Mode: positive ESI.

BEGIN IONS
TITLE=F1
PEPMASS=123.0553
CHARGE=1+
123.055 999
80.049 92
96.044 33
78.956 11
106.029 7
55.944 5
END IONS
Nicotinamide, NC(=O)c1cccnc1; C6H6N2O, [M+H]+. No standard was run. Class: Pyridines and derivatives. Elutes at 15.3 min. CE 40.
Peak formulas, by exact mass: 80.049 C5H6N+ | 96.044 C5H6NO+ | 106.029 C6H4NO+ | 123.055 C6H7N2O+ precursor
Candidates for C6H6N2O [M+H]+, with the chance of each: Nicotinamide, NC(=O)c1cccnc1: 0.91 | other: 0.09

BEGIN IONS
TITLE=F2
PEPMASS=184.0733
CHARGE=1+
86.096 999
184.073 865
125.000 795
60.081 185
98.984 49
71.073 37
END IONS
Composition C5H15NO4P+; not identified further. Elutes at 15.4 min. CE 40.
Peak formulas, by exact mass: 60.081 C3H10N+ | 86.096 C5H12N+ | 98.984 H4O4P+ | 125.000 C2H6O4P+ | 184.073 C5H15NO4P+ precursor

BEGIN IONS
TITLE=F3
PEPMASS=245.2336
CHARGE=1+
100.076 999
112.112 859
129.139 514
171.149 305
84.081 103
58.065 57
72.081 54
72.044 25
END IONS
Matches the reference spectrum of N1-acetylspermine. Formula C12H28N4O, ion [M+H]+, structure CC(=O)NCCCNCCCCNCCCN. (Organic acids and derivatives > Carboxylic acids and derivatives). Elutes at 16.3 min. CE 40.
Peak formulas, by exact mass: 58.065 C3H8N+ | 72.044 C3H6NO+ | 84.081 C5H10N+ | 100.076 C5H10NO+ from *CCCNC(C)=O | 112.112 C7H14N+ | 129.139 C7H17N2+ from *CCCCNCCCN | 171.149 C9H19N2O+ from *CCCCNCCCNC(C)=O

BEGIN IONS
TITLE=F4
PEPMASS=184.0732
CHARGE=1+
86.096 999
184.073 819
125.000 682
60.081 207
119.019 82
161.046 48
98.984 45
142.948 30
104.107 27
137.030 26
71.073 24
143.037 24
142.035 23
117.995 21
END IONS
Composition C5H15NO4P+; not identified further. Elutes at 17.0 min. CE 40.
Peak formulas, by exact mass: 60.081 C3H10N+ | 86.096 C5H12N+ | 98.984 H4O4P+ | 125.000 C2H6O4P+ | 184.073 C5H15NO4P+ precursor

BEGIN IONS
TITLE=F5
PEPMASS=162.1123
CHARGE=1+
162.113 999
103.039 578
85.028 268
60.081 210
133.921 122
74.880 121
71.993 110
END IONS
Composition C7H16NO3+; not identified further. Elutes at 18.8 min. CE 40.
Peak formulas, by exact mass: 60.081 C3H10N+ | 85.028 C4H5O2+ | 103.039 C4H7O3+ | 162.113 C7H16NO3+ precursor

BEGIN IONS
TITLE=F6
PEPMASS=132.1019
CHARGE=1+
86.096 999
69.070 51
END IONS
Likely formula C6H13NO2 ([M+H]+, ion C6H14NO2+). Class: Carboxylic acids and derivatives. Elutes at 19.0 min. CE 40.
Peak formulas, by exact mass: 69.070 C5H9+ | 86.096 C5H12N+
Candidates for C6H13NO2 [M+H]+, with the chance of each: Leucine, CC(C)CC(N)C(=O)O: 0.27 | Isoleucine, CCC(C)C(N)C(=O)O: 0.07 | Norleucine, CCCCC(N)C(=O)O: 0.03 | other: 0.63

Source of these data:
Organism: Homo sapiens
Instrument: Thermo Q Exactive Plus Orbitrap
Preparation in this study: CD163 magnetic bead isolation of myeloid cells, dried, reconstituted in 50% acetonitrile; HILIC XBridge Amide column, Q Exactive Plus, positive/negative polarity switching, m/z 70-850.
Material: tumor-infiltrating myeloid cells
Clinical group: glioblastoma
Sample: chromatography: HILIC; Water''s Xbridge amide (100 x 3mm, 3.5 um); treatment: Tumor
Project: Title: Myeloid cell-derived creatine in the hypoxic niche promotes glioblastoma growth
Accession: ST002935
